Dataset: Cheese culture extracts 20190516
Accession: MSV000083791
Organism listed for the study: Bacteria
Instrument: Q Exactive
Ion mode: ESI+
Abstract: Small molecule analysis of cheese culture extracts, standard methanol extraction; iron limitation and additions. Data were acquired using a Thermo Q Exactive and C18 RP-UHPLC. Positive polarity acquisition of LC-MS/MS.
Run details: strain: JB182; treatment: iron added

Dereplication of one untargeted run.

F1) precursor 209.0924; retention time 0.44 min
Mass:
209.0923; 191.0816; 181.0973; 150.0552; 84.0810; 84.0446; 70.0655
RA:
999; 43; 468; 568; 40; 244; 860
The ion is C10H13N2O3+. Estimated probability 1.00.
Peak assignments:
70.0655: C4H8N+
84.0446: C4H6NO+
84.0810: C5H10N+
150.0552: C8H8NO2+
181.0973: C9H13N2O2+
191.0816: C10H11N2O2+
209.0923: C10H13N2O3+ (precursor)
Possible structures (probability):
1,7-diazatricyclo[7.3.0.03,7]dodecane-2,6,8-trione, O=C1C2CCC(=O)N2C(=O)C2CCCN12 as [M+H]+ 21%
Cyclo(Pro-Glu), O=C(O)CCC1NC(=O)C2CCCN2C1=O as [M+H-H2O]+ 10%
PyroGlu-Pro, O=C1CCC(C(=O)N2CCCC2C(=O)O)N1 as [M+H-H2O]+ 6%
not listed 63%

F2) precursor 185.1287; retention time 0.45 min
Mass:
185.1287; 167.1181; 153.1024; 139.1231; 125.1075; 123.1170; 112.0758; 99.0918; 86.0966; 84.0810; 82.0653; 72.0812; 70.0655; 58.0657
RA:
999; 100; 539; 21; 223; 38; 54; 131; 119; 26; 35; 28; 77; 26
The ion is C9H17N2O2+. Estimated probability 0.99.
Peak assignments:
58.0657: C3H8N+
70.0655: C4H8N+
72.0812: C4H10N+
82.0653: C5H8N+
84.0810: C5H10N+
86.0966: C5H12N+
99.0918: C5H11N2+
112.0758: C6H10NO+
125.1075: C7H13N2+
153.1024: C8H13N2O+
167.1181: C9H15N2O+
185.1287: C9H17N2O2+ (precursor)

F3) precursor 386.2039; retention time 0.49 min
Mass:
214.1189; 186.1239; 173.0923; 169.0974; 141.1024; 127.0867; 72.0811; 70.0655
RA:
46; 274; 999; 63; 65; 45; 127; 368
Ion C16H28N5O6+, likely [M+H]+ of C16H27N5O6; structure open. Estimated probability 1.00.
Peak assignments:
70.0655: C4H8N+
72.0811: C4H10N+
127.0867: C6H11N2O+
141.1024: C7H13N2O+
169.0974: C8H13N2O2+
173.0923: C7H13N2O3+
186.1239: C8H16N3O2+
214.1189: C9H16N3O3+
Possible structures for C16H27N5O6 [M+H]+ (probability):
CC(C)C(NC(=O)C(N)CC(N)=O)C(=O)N1CCCC1C(=O)NCC(=O)O (in silico) 22%
not listed 78%

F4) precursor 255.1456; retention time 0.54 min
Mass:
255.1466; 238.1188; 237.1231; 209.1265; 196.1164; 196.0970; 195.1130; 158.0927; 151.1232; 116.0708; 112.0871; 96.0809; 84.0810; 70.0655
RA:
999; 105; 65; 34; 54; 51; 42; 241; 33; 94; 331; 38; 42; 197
Ion C11H19N4O3+, likely [M+H]+ of C11H18N4O3; structure open. Estimated probability 0.97.
Peak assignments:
70.0655: C4H8N+
84.0810: C5H10N+
96.0809: C6H10N+
112.0871: C5H10N3+
116.0708: C5H10NO2+
151.1232: C9H15N2+
158.0927: C6H12N3O2+
195.1130: C10H15N2O2+
196.0970: C10H14NO3+
238.1188: C11H16N3O3+
255.1466: C11H19N4O3+ (precursor)

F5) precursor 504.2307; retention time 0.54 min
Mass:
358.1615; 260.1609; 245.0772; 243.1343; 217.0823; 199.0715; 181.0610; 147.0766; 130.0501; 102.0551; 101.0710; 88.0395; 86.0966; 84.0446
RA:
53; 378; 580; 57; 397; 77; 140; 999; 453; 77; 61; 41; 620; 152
Ion C20H34N5O10+, likely [M+H]+ of C20H33N5O10; structure open. Class: Polypeptides. Estimated probability 1.00.
Peak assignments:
84.0446: C4H6NO+
86.0966: C5H12N+
88.0395: C3H6NO2+
101.0710: C4H9N2O+
102.0551: C4H8NO2+
130.0501: C5H8NO3+
147.0766: C5H11N2O3+
181.0610: C8H9N2O3+
199.0715: C8H11N2O4+
217.0823: C8H13N2O5+
243.1343: C11H19N2O4+
245.0772: C9H13N2O6+
260.1609: C11H22N3O4+
358.1615: C15H24N3O7+
Possible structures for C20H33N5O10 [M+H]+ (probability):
CC(C)CC(NC(=O)C(CCC(=O)O)NC(=O)C(N)CC(=O)O)C(=O)NC(CCC(N)=O)C(=O)O (in silico) 11%
CCC(C)C(NC(=O)C(CCC(=O)O)NC(=O)C(N)CC(=O)O)C(=O)NC(CCC(N)=O)C(=O)O (in silico) 3%
not listed 86%

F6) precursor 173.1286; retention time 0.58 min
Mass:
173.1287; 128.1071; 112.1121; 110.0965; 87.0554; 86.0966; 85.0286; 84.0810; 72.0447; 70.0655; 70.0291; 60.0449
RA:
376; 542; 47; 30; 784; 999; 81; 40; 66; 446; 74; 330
The ion is C8H17N2O2+. Class: Carboxylic acids and derivatives. May be an in-source fragment. Estimated probability 1.00.
Peak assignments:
60.0449: C2H6NO+
70.0291: C3H4NO+
70.0655: C4H8N+
72.0447: C3H6NO+
84.0810: C5H10N+
85.0286: C4H5O2+
86.0966: C5H12N+
87.0554: C3H7N2O+
112.1121: C7H14N+
128.1071: C7H14NO+
173.1287: C8H17N2O2+ (precursor)

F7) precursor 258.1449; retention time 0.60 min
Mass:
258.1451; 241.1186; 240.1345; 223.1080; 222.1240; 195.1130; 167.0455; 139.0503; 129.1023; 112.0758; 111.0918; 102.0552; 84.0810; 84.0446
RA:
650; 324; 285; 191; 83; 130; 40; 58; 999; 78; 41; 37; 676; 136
The ion is C11H20N3O4+. Estimated probability 0.99.
Peak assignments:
84.0446: C4H6NO+
84.0810: C5H10N+
111.0918: C6H11N2+
112.0758: C6H10NO+
129.1023: C6H13N2O+
139.0503: C6H7N2O2+
195.1130: C10H15N2O2+
222.1240: C11H16N3O2+
223.1080: C11H15N2O3+
240.1345: C11H18N3O3+
241.1186: C11H17N2O4+
258.1451: C11H20N3O4+ (precursor)

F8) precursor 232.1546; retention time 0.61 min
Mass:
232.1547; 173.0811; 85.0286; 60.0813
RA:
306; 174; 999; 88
The ion is C11H22NO4+. Estimated probability 1.00.
Peak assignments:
60.0813: C3H10N+
85.0286: C4H5O2+
173.0811: C8H13O4+
232.1547: C11H22NO4+ (precursor)

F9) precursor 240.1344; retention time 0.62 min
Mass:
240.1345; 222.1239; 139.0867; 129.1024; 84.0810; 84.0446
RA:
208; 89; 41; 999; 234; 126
The ion is C11H18N3O3+. Estimated probability 0.91. Co-elutes with F7, which gives this ion as a fragment: possibly formed in the source.
Peak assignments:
84.0446: C4H6NO+
84.0810: C5H10N+
129.1024: C6H13N2O+
139.0867: C7H11N2O+
222.1239: C11H16N3O2+
240.1345: C11H18N3O3+ (precursor)

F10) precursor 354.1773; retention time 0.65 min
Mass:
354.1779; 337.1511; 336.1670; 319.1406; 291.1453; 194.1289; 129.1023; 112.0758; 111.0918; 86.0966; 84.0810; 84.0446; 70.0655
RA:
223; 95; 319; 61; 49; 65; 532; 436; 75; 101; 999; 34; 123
The ion is C15H24N5O5+. Estimated probability 0.98.
Peak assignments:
70.0655: C4H8N+
84.0810: C5H10N+
86.0966: C5H12N+
111.0918: C6H11N2+
112.0758: C6H10NO+
129.1023: C6H13N2O+
194.1289: C10H16N3O+
291.1453: C14H19N4O3+
319.1406: C15H19N4O4+
336.1670: C15H22N5O4+
337.1511: C15H21N4O5+
354.1779: C15H24N5O5+ (precursor)

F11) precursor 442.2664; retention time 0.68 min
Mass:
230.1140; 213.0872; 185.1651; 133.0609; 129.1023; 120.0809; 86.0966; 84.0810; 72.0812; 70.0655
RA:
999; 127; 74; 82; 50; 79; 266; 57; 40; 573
Ion C20H36N5O6+, likely [M+H]+ of C20H35N5O6; structure open. Estimated probability 0.99.
Peak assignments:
70.0655: C4H8N+
84.0810: C5H10N+
86.0966: C5H12N+
120.0809: C8H10N+
129.1023: C6H13N2O+
133.0609: C4H9N2O3+
185.1651: C10H21N2O+
213.0872: C9H13N2O4+
230.1140: C9H16N3O4+
Possible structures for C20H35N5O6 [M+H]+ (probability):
CC(C)CC(N)C(=O)NC(C(=O)N1CCCC1C(=O)NC(CC(N)=O)C(=O)O)C(C)C (in silico) 7%
CCC(C)C(N)C(=O)NC(C(=O)N1CCCC1C(=O)NC(CC(N)=O)C(=O)O)C(C)C (in silico) 4%
not listed 89%

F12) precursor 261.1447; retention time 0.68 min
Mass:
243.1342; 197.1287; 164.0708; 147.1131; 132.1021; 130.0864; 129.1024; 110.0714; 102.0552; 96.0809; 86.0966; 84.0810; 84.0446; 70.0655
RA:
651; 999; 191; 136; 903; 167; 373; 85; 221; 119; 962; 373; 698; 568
Ion C11H21N2O5+, likely [M+H]+ of C11H20N2O5; structure open. Estimated probability 0.97.
Peak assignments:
70.0655: C4H8N+
84.0446: C4H6NO+
84.0810: C5H10N+
86.0966: C5H12N+
96.0809: C6H10N+
102.0552: C4H8NO2+
129.1024: C6H13N2O+
130.0864: C6H12NO2+
132.1021: C6H14NO2+
147.1131: C6H15N2O2+
164.0708: C9H10NO2+
197.1287: C10H17N2O2+
243.1342: C11H19N2O4+
Possible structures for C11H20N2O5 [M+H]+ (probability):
Glu-Leu, CC(C)CC(NC(=O)C(N)CCC(=O)O)C(=O)O 19%
glutamylisoleucine, CCC(C)C(NC(=O)C(N)CCC(=O)O)C(=O)O 10%
not listed 71%

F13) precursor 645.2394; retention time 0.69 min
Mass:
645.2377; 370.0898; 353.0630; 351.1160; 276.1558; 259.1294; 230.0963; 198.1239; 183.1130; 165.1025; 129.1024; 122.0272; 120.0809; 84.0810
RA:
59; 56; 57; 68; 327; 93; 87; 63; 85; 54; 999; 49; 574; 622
Ion C26H41N6O9S2+, likely [M+H]+ of C26H40N6O9S2; structure open. Estimated probability 0.99.
Peak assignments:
84.0810: C5H10N+
120.0809: C8H10N+
122.0272: C3H8NO2S+
129.1024: C6H13N2O+
165.1025: C9H13N2O+
183.1130: C9H15N2O2+
198.1239: C9H16N3O2+
645.2377: C26H41N6O9S2+ (precursor)
Possible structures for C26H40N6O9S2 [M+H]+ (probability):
NCCCCC(NC(=O)C(CSSCC(N)C(=O)O)NC(=O)C(N)Cc1ccccc1)C(=O)NC(CCC(=O)O)C(=O)O (in silico) 23%
not listed 77%

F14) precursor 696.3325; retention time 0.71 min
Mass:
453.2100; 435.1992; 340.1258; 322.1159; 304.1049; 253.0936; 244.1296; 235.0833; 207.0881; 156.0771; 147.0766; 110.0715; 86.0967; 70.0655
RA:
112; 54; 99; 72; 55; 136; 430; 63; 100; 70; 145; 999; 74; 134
Ion C29H46N9O11+, likely [M+H]+ of C29H45N9O11; structure open. Class: Polypeptides. Estimated probability 0.98.
Peak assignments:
70.0655: C4H8N+
86.0967: C5H12N+
110.0715: C5H8N3+
147.0766: C5H11N2O3+
156.0771: C6H10N3O2+
207.0881: C9H11N4O2+
235.0833: C10H11N4O3+
244.1296: C10H18N3O4+
253.0936: C10H13N4O4+

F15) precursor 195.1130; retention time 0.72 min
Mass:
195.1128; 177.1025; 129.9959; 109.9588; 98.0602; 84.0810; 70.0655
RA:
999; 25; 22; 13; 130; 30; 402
The ion is C10H15N2O2+. Estimated probability 1.00.
Peak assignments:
70.0655: C4H8N+
84.0810: C5H10N+
98.0602: C5H8NO+
177.1025: C10H13N2O+
195.1128: C10H15N2O2+ (precursor)

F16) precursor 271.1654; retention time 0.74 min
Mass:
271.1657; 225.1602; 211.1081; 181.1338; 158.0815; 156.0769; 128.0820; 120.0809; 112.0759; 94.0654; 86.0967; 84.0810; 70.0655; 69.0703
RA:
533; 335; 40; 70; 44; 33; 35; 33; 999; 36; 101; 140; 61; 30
Ion C13H23N2O4+, likely [M+H]+ of C13H22N2O4; structure open. Estimated probability 0.71.
Peak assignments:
70.0655: C4H8N+
84.0810: C5H10N+
86.0967: C5H12N+
112.0759: C6H10NO+
158.0815: C7H12NO3+
181.1338: C10H17N2O+
211.1081: C10H15N2O3+
225.1602: C12H21N2O2+
271.1657: C13H23N2O4+ (precursor)
Possible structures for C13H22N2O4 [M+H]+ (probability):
3-methyl-2-[(7-oxoazepane-2-carbonyl)amino]pentanoic acid, CCC(C)C(NC(=O)C1CCCCC(=O)N1)C(=O)O 15%
not listed 85%

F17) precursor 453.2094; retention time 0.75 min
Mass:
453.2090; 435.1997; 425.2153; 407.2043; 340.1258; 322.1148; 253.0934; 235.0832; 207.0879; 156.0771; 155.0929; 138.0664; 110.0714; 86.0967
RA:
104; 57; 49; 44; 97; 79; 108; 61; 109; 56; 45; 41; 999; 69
Ion C19H29N6O7+, likely [M+H]+ of C19H28N6O7; structure open. Estimated probability 0.95.
Peak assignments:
86.0967: C5H12N+
110.0714: C5H8N3+
138.0664: C6H8N3O+
155.0929: C6H11N4O+
156.0771: C6H10N3O2+
207.0879: C9H11N4O2+
235.0832: C10H11N4O3+
253.0934: C10H13N4O4+
322.1148: C13H16N5O5+
340.1258: C13H18N5O6+
407.2043: C18H27N6O5+
425.2153: C18H29N6O6+
435.1997: C19H27N6O6+
453.2090: C19H29N6O7+ (precursor)

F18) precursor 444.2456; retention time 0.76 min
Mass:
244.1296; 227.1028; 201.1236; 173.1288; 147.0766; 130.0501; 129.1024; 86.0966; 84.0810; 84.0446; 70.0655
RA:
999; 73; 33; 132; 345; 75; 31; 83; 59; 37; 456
Ion C19H34N5O7+, likely [M+H]+ of C19H33N5O7; structure open. Estimated probability 0.97.
Peak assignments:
70.0655: C4H8N+
84.0810: C5H10N+
86.0966: C5H12N+
130.0501: C5H8NO3+
147.0766: C5H11N2O3+
173.1288: C8H17N2O2+
227.1028: C10H15N2O4+
244.1296: C10H18N3O4+

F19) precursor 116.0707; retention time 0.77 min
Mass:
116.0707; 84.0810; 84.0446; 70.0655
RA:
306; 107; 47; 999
Ion C5H10NO2+, likely [M+H]+ of C5H9NO2; structure open. Estimated probability 0.91.
Peak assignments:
70.0655: C4H8N+
84.0446: C4H6NO+
116.0707: C5H10NO2+ (precursor)
Possible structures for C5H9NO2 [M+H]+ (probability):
Proline, O=C(O)C1CCCN1 47%
4-iminopentanoic acid, CC(=N)CCC(=O)O 6%
not listed 47%

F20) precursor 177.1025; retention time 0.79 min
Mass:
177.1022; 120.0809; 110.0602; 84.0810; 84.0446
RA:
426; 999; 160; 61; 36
The ion is C10H13N2O+. May be an in-source fragment. Estimated probability 1.00.
Peak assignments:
84.0810: C5H10N+
110.0602: C6H8NO+
120.0809: C8H10N+
177.1022: C10H13N2O+ (precursor)

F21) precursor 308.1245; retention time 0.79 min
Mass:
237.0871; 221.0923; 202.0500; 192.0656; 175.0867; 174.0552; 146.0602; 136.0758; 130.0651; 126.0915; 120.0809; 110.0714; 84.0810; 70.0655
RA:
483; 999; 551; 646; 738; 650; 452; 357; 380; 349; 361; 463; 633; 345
Ion C14H18N3O5+, likely [M+H]+ of C14H17N3O5; structure open. Estimated probability 0.75.
Peak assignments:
70.0655: C4H8N+
84.0810: C5H10N+
110.0714: C5H8N3+
120.0809: C8H10N+
126.0915: C7H12NO+
130.0651: C9H8N+
136.0758: C8H10NO+
146.0602: C9H8NO+
174.0552: C10H8NO2+
175.0867: C10H11N2O+
192.0656: C10H10NO3+
202.0500: C11H8NO3+
221.0923: C11H13N2O3+
237.0871: C11H13N2O4+

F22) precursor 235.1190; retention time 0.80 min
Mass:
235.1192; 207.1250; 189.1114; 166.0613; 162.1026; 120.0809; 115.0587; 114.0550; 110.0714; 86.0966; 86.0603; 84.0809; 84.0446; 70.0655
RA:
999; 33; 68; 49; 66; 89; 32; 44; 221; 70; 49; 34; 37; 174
The ion is C11H15N4O2+. Estimated probability 1.00.
Peak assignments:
70.0655: C4H8N+
84.0446: C4H6NO+
84.0809: C5H10N+
86.0603: C4H8NO+
86.0966: C5H12N+
110.0714: C5H8N3+
114.0550: C5H8NO2+
120.0809: C8H10N+
162.1026: C9H12N3+
166.0613: C7H8N3O2+
207.1250: C10H15N4O+
235.1192: C11H15N4O2+ (precursor)

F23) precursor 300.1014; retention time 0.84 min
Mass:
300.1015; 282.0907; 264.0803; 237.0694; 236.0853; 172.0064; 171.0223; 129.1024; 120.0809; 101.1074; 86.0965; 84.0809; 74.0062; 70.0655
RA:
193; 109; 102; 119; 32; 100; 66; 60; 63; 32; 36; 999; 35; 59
Ion C12H18N3O4S+, likely [M+H]+ of C12H17N3O4S; structure open. Estimated probability 0.95.
Peak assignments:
70.0655: C4H8N+
84.0809: C5H10N+
120.0809: C8H10N+
129.1024: C6H13N2O+
171.0223: C6H7N2O2S+
172.0064: C6H6NO3S+
237.0694: C11H13N2O2S+
264.0803: C12H14N3O2S+
282.0907: C12H16N3O3S+
300.1015: C12H18N3O4S+ (precursor)
Possible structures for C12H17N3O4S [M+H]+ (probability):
CC(=O)c1nc(C(=O)NC(CCCCN)C(=O)O)cs1 (in silico) 14%
not listed 86%

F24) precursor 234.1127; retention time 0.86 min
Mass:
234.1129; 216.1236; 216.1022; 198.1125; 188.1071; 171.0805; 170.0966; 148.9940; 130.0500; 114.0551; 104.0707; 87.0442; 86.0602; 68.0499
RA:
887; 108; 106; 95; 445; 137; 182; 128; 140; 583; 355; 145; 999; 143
The ion is C13H16NO3+. Estimated probability 0.98.
Peak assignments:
68.0499: C4H6N+
86.0602: C4H8NO+
87.0442: C4H7O2+
104.0707: C4H10NO2+
114.0551: C5H8NO2+
130.0500: C5H8NO3+
170.0966: C12H12N+
171.0805: C12H11O+
188.1071: C12H14NO+
216.1022: C13H14NO2+
234.1129: C13H16NO3+ (precursor)

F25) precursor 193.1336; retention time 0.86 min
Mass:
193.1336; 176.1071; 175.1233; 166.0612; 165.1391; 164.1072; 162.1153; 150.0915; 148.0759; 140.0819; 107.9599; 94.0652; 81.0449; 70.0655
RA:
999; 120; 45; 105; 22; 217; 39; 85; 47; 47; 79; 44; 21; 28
The ion is C11H17N2O+. Estimated probability 0.97.
Peak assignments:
70.0655: C4H8N+
81.0449: C4H5N2+
94.0652: C6H8N+
148.0759: C9H10NO+
150.0915: C9H12NO+
162.1153: C10H14N2+•
164.1072: C10H14NO+
165.1391: C10H17N2+
175.1233: C11H15N2+
176.1071: C11H14NO+
193.1336: C11H17N2O+ (precursor)

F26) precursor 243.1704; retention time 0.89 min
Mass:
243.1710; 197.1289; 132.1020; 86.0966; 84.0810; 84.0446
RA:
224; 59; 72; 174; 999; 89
The ion is C12H23N2O3+. Estimated probability 0.99.
Peak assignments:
84.0446: C4H6NO+
84.0810: C5H10N+
86.0966: C5H12N+
132.1020: C6H14NO2+
197.1289: C10H17N2O2+
243.1710: C12H23N2O3+ (precursor)

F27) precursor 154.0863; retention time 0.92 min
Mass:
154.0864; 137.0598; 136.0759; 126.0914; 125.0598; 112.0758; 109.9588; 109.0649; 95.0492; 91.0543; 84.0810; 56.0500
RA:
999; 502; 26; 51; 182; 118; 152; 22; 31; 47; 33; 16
The ion is C8H12NO2+. Estimated probability 1.00.
Peak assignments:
84.0810: C5H10N+
91.0543: C7H7+
95.0492: C6H7O+
109.0649: C7H9O+
112.0758: C6H10NO+
125.0598: C7H9O2+
126.0914: C7H12NO+
136.0759: C8H10NO+
137.0598: C8H9O2+
154.0864: C8H12NO2+ (precursor)

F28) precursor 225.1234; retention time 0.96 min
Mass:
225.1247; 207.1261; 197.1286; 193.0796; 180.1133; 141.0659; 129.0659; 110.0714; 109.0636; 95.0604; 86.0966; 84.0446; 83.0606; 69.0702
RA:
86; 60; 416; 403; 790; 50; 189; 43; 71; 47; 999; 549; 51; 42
The ion is C11H17N2O3+. Estimated probability 1.00.
Peak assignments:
69.0702: C5H9+
83.0606: C4H7N2+
84.0446: C4H6NO+
86.0966: C5H12N+
95.0604: C5H7N2+
129.0659: C5H9N2O2+
141.0659: C6H9N2O2+
197.1286: C10H17N2O2+
225.1247: C11H17N2O3+ (precursor)
Possible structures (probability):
Pyroglutamylleucine, CC(C)CC(NC(=O)C1CCC(=O)N1)C(=O)O as [M+H-H2O]+ 14%
CC(C)CC1NC(=O)C(CCC(=O)O)NC1=O as [M+H-H2O]+ 13%
CC(C)CC1NC(=O)C2CC(=O)CN2C1=O as [M+H]+ (in silico) 3%
not listed 70%

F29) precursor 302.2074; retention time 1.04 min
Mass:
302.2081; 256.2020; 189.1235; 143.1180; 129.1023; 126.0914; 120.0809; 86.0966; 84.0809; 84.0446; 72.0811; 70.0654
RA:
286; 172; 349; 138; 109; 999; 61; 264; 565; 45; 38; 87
Ion C14H28N3O4+, likely [M+H]+ of C14H27N3O4; structure open. Class: Carboxylic acids and derivatives. Estimated probability 0.96.
Peak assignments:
70.0654: C4H8N+
84.0446: C4H6NO+
84.0809: C5H10N+
86.0966: C5H12N+
120.0809: C8H10N+
126.0914: C7H12NO+
129.1023: C6H13N2O+
143.1180: C7H15N2O+
189.1235: C8H17N2O3+
256.2020: C13H26N3O2+
302.2081: C14H28N3O4+ (precursor)

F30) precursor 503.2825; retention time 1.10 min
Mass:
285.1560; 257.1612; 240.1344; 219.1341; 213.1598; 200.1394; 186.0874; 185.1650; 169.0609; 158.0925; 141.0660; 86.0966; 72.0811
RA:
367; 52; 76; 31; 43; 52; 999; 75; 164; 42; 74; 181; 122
Ion C21H39N6O8+, likely [M+H]+ of C21H38N6O8; structure open. Class: Carboxylic acids and derivatives. Estimated probability 0.99.
Peak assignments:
72.0811: C4H10N+
86.0966: C5H12N+
141.0660: C6H9N2O2+
158.0925: C6H12N3O2+
169.0609: C7H9N2O3+
185.1650: C10H21N2O+
186.0874: C7H12N3O3+
200.1394: C9H18N3O2+
213.1598: C11H21N2O2+
240.1344: C11H18N3O3+
257.1612: C11H21N4O3+
285.1560: C12H21N4O4+

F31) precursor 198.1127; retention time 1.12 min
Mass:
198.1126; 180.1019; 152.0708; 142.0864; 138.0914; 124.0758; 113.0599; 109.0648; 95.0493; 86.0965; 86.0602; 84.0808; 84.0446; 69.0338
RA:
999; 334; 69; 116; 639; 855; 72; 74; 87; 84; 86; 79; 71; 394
The ion is C10H16NO3+. Estimated probability 0.99.
Peak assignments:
69.0338: C4H5O+
84.0446: C4H6NO+
84.0808: C5H10N+
86.0602: C4H8NO+
86.0965: C5H12N+
95.0493: C6H7O+
109.0648: C7H9O+
113.0599: C6H9O2+
124.0758: C7H10NO+
138.0914: C8H12NO+
142.0864: C7H12NO2+
152.0708: C8H10NO2+
180.1019: C10H14NO2+
198.1126: C10H16NO3+ (precursor)

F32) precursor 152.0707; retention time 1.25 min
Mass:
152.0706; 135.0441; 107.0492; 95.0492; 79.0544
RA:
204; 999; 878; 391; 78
The ion is C8H10NO2+. Estimated probability 1.00.
Peak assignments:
79.0544: C6H7+
95.0492: C6H7O+
107.0492: C7H7O+
135.0441: C8H7O2+
152.0706: C8H10NO2+ (precursor)

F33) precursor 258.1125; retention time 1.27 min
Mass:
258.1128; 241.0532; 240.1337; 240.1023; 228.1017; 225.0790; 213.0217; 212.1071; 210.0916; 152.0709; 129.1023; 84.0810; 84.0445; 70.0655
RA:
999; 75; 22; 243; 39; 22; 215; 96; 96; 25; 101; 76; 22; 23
The ion is C15H16NO3+. Estimated probability 0.99.
Peak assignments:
70.0655: C4H8N+
84.0445: C4H6NO+
84.0810: C5H10N+
152.0709: C8H10NO2+
210.0916: C14H12NO+
212.1071: C14H14NO+
228.1017: C14H14NO2+
240.1023: C15H14NO2+
258.1128: C15H16NO3+ (precursor)
